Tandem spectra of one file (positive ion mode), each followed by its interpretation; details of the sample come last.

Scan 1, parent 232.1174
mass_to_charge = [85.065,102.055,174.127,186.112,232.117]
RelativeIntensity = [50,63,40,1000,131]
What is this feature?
C10H18NO5+; most likely C10H17NO5 as [M+H]+. No structure assigned. Confidence 0.90. Eluted at 7.7 min.
Assigned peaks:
  232.117: C10H18NO5+ (precursor)
  186.112: C9H16NO3+
  102.055: C4H8NO2+
  85.065: C5H9O+

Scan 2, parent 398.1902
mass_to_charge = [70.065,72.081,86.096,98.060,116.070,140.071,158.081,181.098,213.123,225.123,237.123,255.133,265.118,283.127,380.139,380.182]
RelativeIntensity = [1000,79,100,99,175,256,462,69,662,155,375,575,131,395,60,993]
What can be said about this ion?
C18H28N3O7+; most likely C18H27N3O7 as [M+H]+. No structure assigned. Confidence 0.96. Eluted at 7.8 min.
Assigned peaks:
  380.182: C18H26N3O6+
  265.118: C13H17N2O4+
  255.133: C12H19N2O4+
  237.123: C12H17N2O3+
  225.123: C11H17N2O3+
  213.123: C10H17N2O3+
  158.081: C7H12NO3+
  140.071: C7H10NO2+
  116.070: C5H10NO2+
  98.060: C5H8NO+
  86.096: C5H12N+
  72.081: C4H10N+
  70.065: C4H8N+

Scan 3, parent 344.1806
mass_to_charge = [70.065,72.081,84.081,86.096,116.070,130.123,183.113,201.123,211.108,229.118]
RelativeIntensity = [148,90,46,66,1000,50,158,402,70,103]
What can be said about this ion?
C15H26N3O6+; most likely C15H25N3O6 as [M+H]+. No structure assigned. Likely class: Carboxylic acids and derivatives. Confidence 0.96. Eluted at 7.8 min.
Assigned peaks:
  229.118: C10H17N2O4+
  211.108: C10H15N2O3+
  201.123: C9H17N2O3+
  183.113: C9H15N2O2+
  130.123: C7H16NO+
  116.070: C5H10NO2+
  86.096: C5H12N+
  84.081: C5H10N+
  72.081: C4H10N+
  70.065: C4H8N+
Possible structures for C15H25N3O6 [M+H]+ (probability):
  Val-Glu-Pro, CC(C)C(N)C(=O)NC(CCC(=O)O)C(=O)N1CCCC1C(=O)O (0.38)
  Glu-Val-Pro, CC(C)C(NC(=O)C(N)CCC(=O)O)C(=O)N1CCCC1C(=O)O (0.11)
  not listed (0.51)

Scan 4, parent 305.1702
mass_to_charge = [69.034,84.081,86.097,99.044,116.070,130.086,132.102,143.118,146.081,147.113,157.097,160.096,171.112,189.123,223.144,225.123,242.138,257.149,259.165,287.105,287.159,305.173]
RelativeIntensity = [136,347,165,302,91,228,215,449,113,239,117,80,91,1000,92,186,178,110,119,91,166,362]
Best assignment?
C13H25N2O6+; most likely C13H24N2O6 as [M+H]+. No structure assigned. Confidence 0.95. Eluted at 7.8 min.
Assigned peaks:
  305.173: C13H25N2O6+ (precursor)
  287.159: C13H23N2O5+
  259.165: C12H23N2O4+
  257.149: C12H21N2O4+
  242.138: C12H20NO4+
  225.123: C11H17N2O3+
  223.144: C12H19N2O2+
  189.123: C8H17N2O3+
  171.112: C8H15N2O2+
  160.096: C7H14NO3+
  157.097: C7H13N2O2+
  147.113: C6H15N2O2+
  146.081: C6H12NO3+
  143.118: C7H15N2O+
  132.102: C6H14NO2+
  130.086: C6H12NO2+
  116.070: C5H10NO2+
  99.044: C5H7O2+
  86.097: C5H12N+
  84.081: C5H10N+
  69.034: C4H5O+

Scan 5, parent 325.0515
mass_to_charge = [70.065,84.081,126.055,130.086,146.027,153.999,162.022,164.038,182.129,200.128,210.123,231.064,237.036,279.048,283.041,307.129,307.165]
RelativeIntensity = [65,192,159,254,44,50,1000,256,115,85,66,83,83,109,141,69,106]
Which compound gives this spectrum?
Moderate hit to N,N'-Diacetyl-L-cystine, CC(=O)NC(CSSCC(NC(C)=O)C(=O)O)C(=O)O; C10H16N2O6S2 as [M+H]+. The formula is firmer than the structure. Class: Carboxylic acids and derivatives. Eluted at 7.8 min.
Assigned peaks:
  283.041: C8H15N2O5S2+
  237.036: C7H13N2O3S2+
  164.038: C5H10NO3S+
  162.022: C5H8NO3S+
  153.999: C3H8NO2S2+
  146.027: C5H8NO2S+

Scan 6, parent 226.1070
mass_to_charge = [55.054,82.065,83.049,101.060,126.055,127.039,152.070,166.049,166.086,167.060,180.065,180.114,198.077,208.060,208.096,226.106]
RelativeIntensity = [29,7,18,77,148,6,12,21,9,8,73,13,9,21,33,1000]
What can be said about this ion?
C11H16NO4+; most likely C11H15NO4 as [M+H]+. No structure assigned. Confidence 0.93. Eluted at 7.8 min.
Assigned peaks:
  226.106: C11H16NO4+ (precursor)
  208.096: C11H14NO3+
  198.077: C9H12NO4+
  180.065: C9H10NO3+
  166.086: C9H12NO2+
  166.049: C8H8NO3+
  152.070: C8H10NO2+
  127.039: C6H7O3+
  126.055: C6H8NO2+
  101.060: C5H9O2+
  83.049: C5H7O+
  82.065: C5H8N+
  55.054: C4H7+
Possible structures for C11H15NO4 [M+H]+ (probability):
  5-(3-hydroxy-2-methyl-4-oxo-1-pyridinyl)pentanoic acid, Cc1c(O)c(=O)ccn1CCCCC(=O)O (0.04)
  Cc1cc(O)cc(=O)n1CCCCC(=O)O (in silico) (0.04)
  4-(3,4-dimethyl-2,5-dioxopyrrol-1-yl)pentanoic acid, CC1=C(C)C(=O)N(C(C)CCC(=O)O)C1=O (0.03)
  not listed (0.89)

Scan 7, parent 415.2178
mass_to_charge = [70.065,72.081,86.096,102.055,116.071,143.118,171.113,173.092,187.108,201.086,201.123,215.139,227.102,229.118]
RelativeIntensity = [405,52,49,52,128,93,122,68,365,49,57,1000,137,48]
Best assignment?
C18H31N4O7+; most likely C18H30N4O7 as [M+H]+. No structure assigned. Confidence 0.94. Eluted at 7.8 min.
Assigned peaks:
  229.118: C10H17N2O4+
  227.102: C10H15N2O4+
  215.139: C10H19N2O3+
  201.123: C9H17N2O3+
  201.086: C8H13N2O4+
  187.108: C8H15N2O3+
  173.092: C7H13N2O3+
  171.113: C8H15N2O2+
  143.118: C7H15N2O+
  116.071: C5H10NO2+
  102.055: C4H8NO2+
  86.096: C5H12N+
  72.081: C4H10N+
  70.065: C4H8N+

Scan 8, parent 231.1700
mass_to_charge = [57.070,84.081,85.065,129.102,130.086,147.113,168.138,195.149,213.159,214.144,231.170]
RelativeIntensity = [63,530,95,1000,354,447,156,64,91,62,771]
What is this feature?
C11H23N2O3+; most likely C11H22N2O3 as [M+H]+. No structure assigned. Likely class: Carboxylic acids and derivatives. Confidence 0.99. Eluted at 7.8 min.
Assigned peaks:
  231.170: C11H23N2O3+ (precursor)
  214.144: C11H20NO3+
  213.159: C11H21N2O2+
  195.149: C11H19N2O+
  168.138: C10H18NO+
  147.113: C6H15N2O2+
  130.086: C6H12NO2+
  129.102: C6H13N2O+
  85.065: C5H9O+
  84.081: C5H10N+
  57.070: C4H9+
Possible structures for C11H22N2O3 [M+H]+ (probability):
  6-amino-2-(3-methylbutanoylamino)hexanoic acid, CC(C)CC(=O)NC(CCCCN)C(=O)O (0.12)
  Lys-C5:0, CCCCC(=O)NC(CCCCN)C(=O)O (in silico) (0.12)
  2-amino-6-(pentanoylamino)hexanoic acid, CCCCC(=O)NCCCCC(N)C(=O)O (in silico) (0.03)
  not listed (0.73)

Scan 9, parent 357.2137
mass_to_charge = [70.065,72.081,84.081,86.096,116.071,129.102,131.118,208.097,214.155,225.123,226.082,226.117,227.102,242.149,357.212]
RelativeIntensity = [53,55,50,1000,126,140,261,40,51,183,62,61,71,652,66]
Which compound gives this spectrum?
C16H29N4O5+; most likely C16H28N4O5 as [M+H]+. No structure assigned. Confidence 0.94. Eluted at 7.8 min.
Assigned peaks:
  357.212: C16H29N4O5+ (precursor)
  242.149: C11H20N3O3+
  227.102: C10H15N2O4+
  226.117: C10H16N3O3+
  226.082: C9H12N3O4+
  225.123: C11H17N2O3+
  214.155: C10H20N3O2+
  208.097: C11H14NO3+
  131.118: C6H15N2O+
  129.102: C6H13N2O+
  116.071: C5H10NO2+
  86.096: C5H12N+
  84.081: C5H10N+
  72.081: C4H10N+
  70.065: C4H8N+
Possible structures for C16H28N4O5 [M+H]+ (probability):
  Ile-Gln-Pro, CCC(C)C(N)C(=O)NC(CCC(N)=O)C(=O)N1CCCC1C(=O)O (0.29)
  Leu-Gln-Pro, CC(C)CC(N)C(=O)NC(CCC(N)=O)C(=O)N1CCCC1C(=O)O (0.06)
  not listed (0.65)

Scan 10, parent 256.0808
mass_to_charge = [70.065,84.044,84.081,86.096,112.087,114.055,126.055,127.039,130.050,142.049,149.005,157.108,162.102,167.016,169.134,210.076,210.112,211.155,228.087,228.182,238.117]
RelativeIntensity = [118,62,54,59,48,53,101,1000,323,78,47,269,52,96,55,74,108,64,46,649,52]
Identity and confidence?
Ion formula C11H14NO6+; adduct and structure open. Confidence 0.95. Eluted at 7.9 min.
Assigned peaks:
  228.087: C10H14NO5+
  210.076: C10H12NO4+
  142.049: C6H8NO3+
  130.050: C5H8NO3+
  127.039: C6H7O3+
  126.055: C6H8NO2+
  114.055: C5H8NO2+
  84.081: C5H10N+
  84.044: C4H6NO+
  70.065: C4H8N+

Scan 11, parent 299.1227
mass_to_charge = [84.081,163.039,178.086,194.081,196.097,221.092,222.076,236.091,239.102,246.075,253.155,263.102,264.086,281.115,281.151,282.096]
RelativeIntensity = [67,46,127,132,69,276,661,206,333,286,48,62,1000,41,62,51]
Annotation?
Ion formula C13H19N2O6+; adduct and structure open. Confidence 0.94. Eluted at 7.9 min.
Assigned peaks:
  282.096: C13H16NO6+
  264.086: C13H14NO5+
  263.102: C13H15N2O4+
  246.075: C13H12NO4+
  239.102: C11H15N2O4+
  236.091: C12H14NO4+
  222.076: C11H12NO4+
  221.092: C11H13N2O3+
  196.097: C10H14NO3+
  194.081: C10H12NO3+
  178.086: C10H12NO2+
  163.039: C9H7O3+
  84.081: C5H10N+

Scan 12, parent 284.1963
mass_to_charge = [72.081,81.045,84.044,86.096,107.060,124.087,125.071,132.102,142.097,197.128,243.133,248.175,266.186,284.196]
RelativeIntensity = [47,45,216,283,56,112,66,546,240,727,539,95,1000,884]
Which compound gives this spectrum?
C14H26N3O3+; most likely C14H25N3O3 as [M+H]+. No structure assigned. Confidence 0.86. Eluted at 7.9 min.
Assigned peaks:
  284.196: C14H26N3O3+ (precursor)
  266.186: C14H24N3O2+
  248.175: C14H22N3O+
  197.128: C10H17N2O2+
  142.097: C6H12N3O+
  132.102: C6H14NO2+
  125.071: C6H9N2O+
  124.087: C6H10N3+
  107.060: C6H7N2+
  86.096: C5H12N+
  84.044: C4H6NO+
  81.045: C4H5N2+
  72.081: C4H10N+

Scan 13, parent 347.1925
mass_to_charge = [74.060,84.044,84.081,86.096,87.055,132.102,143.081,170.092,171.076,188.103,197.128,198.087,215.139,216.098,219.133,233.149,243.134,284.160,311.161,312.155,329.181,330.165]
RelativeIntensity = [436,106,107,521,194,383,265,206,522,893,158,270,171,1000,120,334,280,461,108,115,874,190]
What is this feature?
C14H27N4O6+; most likely C14H26N4O6 as [M+H]+. No structure assigned. Confidence 0.97. Eluted at 7.9 min.
Assigned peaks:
  330.165: C14H24N3O6+
  329.181: C14H25N4O5+
  312.155: C14H22N3O5+
  284.160: C13H22N3O4+
  243.134: C11H19N2O4+
  233.149: C10H21N2O4+
  219.133: C9H19N2O4+
  216.098: C8H14N3O4+
  215.139: C10H19N2O3+
  198.087: C8H12N3O3+
  197.128: C10H17N2O2+
  188.103: C7H14N3O3+
  171.076: C7H11N2O3+
  170.092: C7H12N3O2+
  143.081: C6H11N2O2+
  132.102: C6H14NO2+
  87.055: C3H7N2O+
  86.096: C5H12N+
  84.081: C5H10N+
  84.044: C4H6NO+
  74.060: C3H8NO+

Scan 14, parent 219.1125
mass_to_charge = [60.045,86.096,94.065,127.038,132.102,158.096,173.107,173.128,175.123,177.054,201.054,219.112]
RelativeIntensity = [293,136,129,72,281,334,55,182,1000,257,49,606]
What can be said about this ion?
Best ion formula, uncertain: C12H15N2O2+. Confidence 0.52. Eluted at 7.9 min.
Assigned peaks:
  219.112: C12H15N2O2+ (precursor)
  175.123: C11H15N2+
  173.107: C11H13N2+
  158.096: C11H12N+
  94.065: C6H8N+
  60.045: C2H6NO+

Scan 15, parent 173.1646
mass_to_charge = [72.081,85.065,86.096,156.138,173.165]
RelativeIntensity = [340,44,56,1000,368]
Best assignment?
C9H21N2O+; most likely C9H20N2O as [M+H]+. No structure assigned. Likely class: Carboximidic acids and derivatives. Confidence 0.99. Eluted at 7.9 min.
Assigned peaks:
  173.165: C9H21N2O+ (precursor)
  156.138: C9H18NO+
  86.096: C5H12N+
  85.065: C5H9O+
  72.081: C4H10N+

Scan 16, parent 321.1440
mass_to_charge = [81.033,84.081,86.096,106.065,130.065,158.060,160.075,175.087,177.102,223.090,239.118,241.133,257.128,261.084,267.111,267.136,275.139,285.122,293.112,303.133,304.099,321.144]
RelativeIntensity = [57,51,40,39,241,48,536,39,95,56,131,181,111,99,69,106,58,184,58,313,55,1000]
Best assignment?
Ion formula C16H21N2O5+; adduct and structure open. Confidence 0.98. Eluted at 7.9 min.
Assigned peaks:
  321.144: C16H21N2O5+ (precursor)
  303.133: C16H19N2O4+
  293.112: C14H17N2O5+
  285.122: C16H17N2O3+
  275.139: C15H19N2O3+
  267.111: C13H17NO5+•
  257.128: C15H17N2O2+
  241.133: C15H17N2O+
  239.118: C15H15N2O+
  177.102: C10H13N2O+
  175.087: C10H11N2O+
  160.075: C10H10NO+
  158.060: C10H8NO+
  130.065: C9H8N+
  106.065: C7H8N+
  86.096: C5H12N+
  84.081: C5H10N+
  81.033: C5H5O+

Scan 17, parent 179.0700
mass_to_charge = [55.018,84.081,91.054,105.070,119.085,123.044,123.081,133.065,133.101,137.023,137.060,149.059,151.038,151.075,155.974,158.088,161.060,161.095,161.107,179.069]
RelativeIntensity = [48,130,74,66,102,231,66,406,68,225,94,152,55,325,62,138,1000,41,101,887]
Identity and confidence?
The ion is best explained as C10H11O3+. Eluted at 7.9 min.
Assigned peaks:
  179.069: C10H11O3+ (precursor)
  161.060: C10H9O2+
  151.075: C9H11O2+
  151.038: C8H7O3+
  149.059: C9H9O2+
  137.060: C8H9O2+
  137.023: C7H5O3+
  133.065: C9H9O+
  123.081: C8H11O+
  123.044: C7H7O2+
  105.070: C8H9+
  91.054: C7H7+
  55.018: C3H3O+

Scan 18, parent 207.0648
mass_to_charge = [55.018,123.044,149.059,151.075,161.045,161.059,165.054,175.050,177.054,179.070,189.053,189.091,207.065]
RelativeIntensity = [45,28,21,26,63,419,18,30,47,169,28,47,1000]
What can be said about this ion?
C11H11O4+; most likely C11H10O4 as [M+H]+. No structure assigned. Confidence 0.76. Eluted at 7.9 min.
Assigned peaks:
  207.065: C11H11O4+ (precursor)
  189.053: C11H9O3+
  179.070: C10H11O3+
  177.054: C10H9O3+
  165.054: C9H9O3+
  161.059: C10H9O2+
  151.075: C9H11O2+
  149.059: C9H9O2+
  123.044: C7H7O2+
  55.018: C3H3O+

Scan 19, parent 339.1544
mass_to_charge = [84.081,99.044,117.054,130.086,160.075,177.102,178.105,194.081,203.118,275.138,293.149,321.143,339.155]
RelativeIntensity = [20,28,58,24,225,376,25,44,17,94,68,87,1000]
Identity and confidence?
C16H23N2O6+; most likely C16H22N2O6 as [M+H]+. No structure assigned. Likely class: Indoles and derivatives. Confidence 0.96. Eluted at 7.9 min.
Assigned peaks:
  339.155: C16H23N2O6+ (precursor)
  321.143: C16H21N2O5+
  293.149: C15H21N2O4+
  275.138: C15H19N2O3+
  203.118: C12H15N2O+
  194.081: C10H12NO3+
  177.102: C10H13N2O+
  160.075: C10H10NO+
  130.086: C6H12NO2+
  117.054: C5H9O3+
  99.044: C5H7O2+
  84.081: C5H10N+

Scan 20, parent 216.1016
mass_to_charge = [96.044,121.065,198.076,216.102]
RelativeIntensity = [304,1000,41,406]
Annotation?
Ion formula C13H14NO2+; adduct and structure open. Confidence 0.91. Eluted at 7.9 min.
Assigned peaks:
  216.102: C13H14NO2+ (precursor)
  121.065: C8H9O+
  96.044: C5H6NO+

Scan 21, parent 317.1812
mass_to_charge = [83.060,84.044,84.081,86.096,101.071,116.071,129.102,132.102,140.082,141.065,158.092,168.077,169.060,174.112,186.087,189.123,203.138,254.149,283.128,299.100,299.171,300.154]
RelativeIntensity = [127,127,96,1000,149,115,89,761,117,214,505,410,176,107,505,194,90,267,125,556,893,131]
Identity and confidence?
C13H25N4O5+; most likely C13H24N4O5 as [M+H]+. No structure assigned. Confidence 0.97. Eluted at 8.0 min.
Assigned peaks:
  300.154: C13H22N3O5+
  299.171: C13H23N4O4+
  254.149: C12H20N3O3+
  203.138: C9H19N2O3+
  189.123: C8H17N2O3+
  186.087: C7H12N3O3+
  174.112: C8H16NO3+
  169.060: C7H9N2O3+
  168.077: C7H10N3O2+
  158.092: C6H12N3O2+
  141.065: C6H9N2O2+
  140.082: C6H10N3O+
  132.102: C6H14NO2+
  129.102: C6H13N2O+
  116.071: C5H10NO2+
  101.071: C4H9N2O+
  86.096: C5H12N+
  84.081: C5H10N+
  84.044: C4H6NO+
  83.060: C4H7N2+

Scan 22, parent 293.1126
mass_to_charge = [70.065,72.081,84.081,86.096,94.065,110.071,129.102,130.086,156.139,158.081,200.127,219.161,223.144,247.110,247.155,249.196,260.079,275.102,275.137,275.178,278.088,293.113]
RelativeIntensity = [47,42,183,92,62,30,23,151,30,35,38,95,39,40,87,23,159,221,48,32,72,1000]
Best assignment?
C14H17N2O5+; most likely C14H16N2O5 as [M+H]+. No structure assigned. Confidence 0.83. Eluted at 8.0 min.
Assigned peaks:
  293.113: C14H17N2O5+ (precursor)
  278.088: C13H14N2O5+•
  275.102: C14H15N2O4+
  260.079: C13H12N2O4+•
  158.081: C7H12NO3+
  130.086: C6H12NO2+
  129.102: C6H13N2O+
  94.065: C6H8N+
  86.096: C5H12N+
  84.081: C5H10N+
  72.081: C4H10N+
  70.065: C4H8N+

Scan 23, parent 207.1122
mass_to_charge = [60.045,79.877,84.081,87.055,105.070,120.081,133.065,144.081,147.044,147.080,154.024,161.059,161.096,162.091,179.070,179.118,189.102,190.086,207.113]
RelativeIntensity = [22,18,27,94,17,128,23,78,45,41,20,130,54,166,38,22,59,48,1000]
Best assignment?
Ion formula C11H15N2O2+; adduct and structure open. Confidence 0.95. Eluted at 8.0 min.
Assigned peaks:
  207.113: C11H15N2O2+ (precursor)
  190.086: C11H12NO2+
  189.102: C11H13N2O+
  179.118: C10H15N2O+
  162.091: C10H12NO+
  161.059: C10H9O2+
  147.080: C10H11O+
  147.044: C9H7O2+
  144.081: C10H10N+
  133.065: C9H9O+
  120.081: C8H10N+
  105.070: C8H9+
  87.055: C3H7N2O+
  84.081: C5H10N+
  60.045: C2H6NO+

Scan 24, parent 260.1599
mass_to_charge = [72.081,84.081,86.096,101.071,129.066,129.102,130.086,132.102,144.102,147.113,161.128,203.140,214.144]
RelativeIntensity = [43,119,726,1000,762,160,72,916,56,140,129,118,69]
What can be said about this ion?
C11H22N3O4+; most likely C11H21N3O4 as [M+H]+. No structure assigned. Confidence 0.97. Eluted at 8.0 min.
Assigned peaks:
  203.140: C9H19N2O3+
  161.128: C7H17N2O2+
  147.113: C6H15N2O2+
  144.102: C7H14NO2+
  132.102: C6H14NO2+
  130.086: C6H12NO2+
  129.102: C6H13N2O+
  129.066: C5H9N2O2+
  101.071: C4H9N2O+
  86.096: C5H12N+
  84.081: C5H10N+
  72.081: C4H10N+

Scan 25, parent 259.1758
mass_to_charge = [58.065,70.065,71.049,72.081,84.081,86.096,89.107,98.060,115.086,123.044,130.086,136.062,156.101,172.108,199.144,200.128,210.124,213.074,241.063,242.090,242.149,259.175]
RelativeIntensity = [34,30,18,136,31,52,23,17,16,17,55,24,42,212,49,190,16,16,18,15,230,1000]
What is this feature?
C11H23N4O3+; most likely C11H22N4O3 as [M+H]+. No structure assigned. Likely class: Carboxylic acids and derivatives. Confidence 0.88. Eluted at 8.1 min.
Assigned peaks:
  259.175: C11H23N4O3+ (precursor)
  242.149: C11H20N3O3+
  210.124: C10H16N3O2+
  200.128: C10H18NO3+
  199.144: C10H19N2O2+
  172.108: C7H14N3O2+
  156.101: C8H14NO2+
  130.086: C6H12NO2+
  123.044: C7H7O2+
  115.086: C5H11N2O+
  98.060: C5H8NO+
  89.107: C4H13N2+
  86.096: C5H12N+
  84.081: C5H10N+
  72.081: C4H10N+
  71.049: C4H7O+
  70.065: C4H8N+
  58.065: C3H8N+
Possible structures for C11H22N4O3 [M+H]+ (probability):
  CCCC(=O)NC(CCCN=C(N)N)C(=O)OC (0.39)
  not listed (0.61)

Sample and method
Organism: Homo sapiens
Preparation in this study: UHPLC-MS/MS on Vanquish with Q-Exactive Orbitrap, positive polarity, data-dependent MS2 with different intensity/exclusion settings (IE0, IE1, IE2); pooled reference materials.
Extract: wet
Material: stool
Method: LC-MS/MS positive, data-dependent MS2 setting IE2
Treatment: omnivore diet
Dataset: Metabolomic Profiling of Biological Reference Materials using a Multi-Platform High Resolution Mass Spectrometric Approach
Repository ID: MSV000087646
